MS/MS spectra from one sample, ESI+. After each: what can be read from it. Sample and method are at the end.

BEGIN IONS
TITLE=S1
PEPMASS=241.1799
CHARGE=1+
57.0704 5 C4H9+
59.0496 18 C3H7O+
69.0703 11 C5H9+
71.0859 24 C5H11+
73.0399 15
81.0700 8 C6H9+
83.0857 10 C6H11+
85.0650 11 C5H9O+
93.0700 7 C7H9+
95.0857 19 C7H11+
97.1010 7 C7H13+
99.0441 7 C5H7O2+
99.0807 22 C6H11O+
105.0343 9 C7H5O+
106.0373 7
107.0857 100 C8H11+
109.1013 15 C8H13+
111.0807 7 C7H11O+
119.0859 11 C9H11+
121.1019 22 C9H13+
123.0808 33 C8H11O+
123.1170 77 C9H15+
124.0838 7
125.0964 77 C8H13O+
137.0963 10 C9H13O+
139.1120 5 C9H15O+
145.1017 8 C11H13+
147.1170 30 C11H15+
161.1321 8 C12H17+
163.1486 6 C12H19+
165.1276 44 C11H17O+
177.1640 12 C13H21+
183.1384 10 C11H19O2+
187.1485 17 C14H19+
205.1586 12 C14H21O+
223.1691 11 C14H23O2+
END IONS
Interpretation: Composition C14H25O3+; not identified further. Estimated probability 1.00. Eluted at 4.4 min.

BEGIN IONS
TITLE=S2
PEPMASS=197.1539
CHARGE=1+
59.0496 7 C3H7O+
81.0704 3
83.0493 12 C5H7O+
83.0857 7 C6H11+
95.0855 6 C7H11+
97.0649 5 C6H9O+
99.0808 3
109.1014 5 C8H13+
119.0856 6 C9H11+
121.1015 100 C9H13+
122.1048 3
123.0807 61 C8H11O+
137.0962 10 C9H13O+
137.1328 6 C10H17+
139.1123 18 C9H15O+
161.1330 6 C12H17+
179.1434 6 C12H19O+
END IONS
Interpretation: Composition C12H21O2+; not identified further. Estimated probability 1.00. Eluted at 4.6 min.

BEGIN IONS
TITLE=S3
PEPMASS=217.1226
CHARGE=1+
76.8722 4
83.0493 7 C5H7O+
83.0857 4 C6H11+
89.8794 3
97.0651 5 C6H9O+
102.1178 4
111.0443 100 C6H7O2+
121.1018 5 C9H13+
123.0808 7 C8H11O+
131.0861 5 C10H11+
135.0936 4
155.0705 12
156.0937 9
157.1014 45 C12H13+
171.1170 42 C13H15+
173.0813 5
175.1121 9 C12H15O+
176.1187 4
189.1277 33 C13H17O+
199.1121 22 C14H15O+
217.1228 28 precursor
END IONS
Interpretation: Composition C14H17O2+; not identified further. Estimated probability 1.00. Eluted at 4.6 min.

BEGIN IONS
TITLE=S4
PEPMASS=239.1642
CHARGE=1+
57.0341 4 C3H5O+
57.0704 84 C4H9+
59.0497 53 C3H7O+
81.0699 3
89.0598 7
93.0700 4
95.0853 3
97.0651 4 C6H9O+
97.1016 3
101.0599 8 C5H9O2+
105.0337 100 C7H5O+
106.0372 5
109.0649 5 C7H9O+
109.1015 50 C8H13+
110.1052 3
113.0597 3
119.0855 4 C9H11+
121.1016 11 C9H13+
123.0431 4
123.0807 30 C8H11O+
123.1173 6 C9H15+
133.1024 4
135.1175 3
137.0965 27 C9H13O+
146.0604 4
149.0601 10
155.1065 4
163.0755 70
163.1121 5 C11H15O+
164.0793 4
181.0850 4
205.1227 6 C13H17O2+
220.1454 8
221.1536 10 C14H21O2+
221.1904 5
239.1649 6 precursor
END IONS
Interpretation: Composition C14H23O3+; not identified further. Estimated probability 0.99. Eluted at 4.6 min.

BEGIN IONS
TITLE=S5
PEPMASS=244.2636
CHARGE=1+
57.0704 10 C4H9+
62.0605 28 C2H8NO+
71.0859 6 C5H11+
81.0701 2 C6H9+
83.8936 1
85.1012 5 C6H13+
90.9765 2
107.9671 6
109.1014 1 C8H13+
121.1016 2
123.0805 2
163.1476 2
167.1071 3
169.0855 4
180.1745 2
226.1804 4
227.0850 2
227.1266 1
244.2636 100 precursor
END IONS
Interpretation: Likely formula C15H33NO ([M+H]+, ion C15H34NO+). Estimated probability 0.98. Eluted at 4.7 min.
Chance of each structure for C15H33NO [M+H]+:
  2-(tridecan-2-ylamino)ethanol, CCCCCCCCCCCC(C)NCCO: 0.48
  not listed: 0.52

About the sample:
Source: Homo sapiens
Mass spectrometer: Q Exactive
Sample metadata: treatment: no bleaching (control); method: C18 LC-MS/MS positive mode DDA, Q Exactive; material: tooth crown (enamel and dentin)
Dataset: phase 3 300 human teeth samples
Tags: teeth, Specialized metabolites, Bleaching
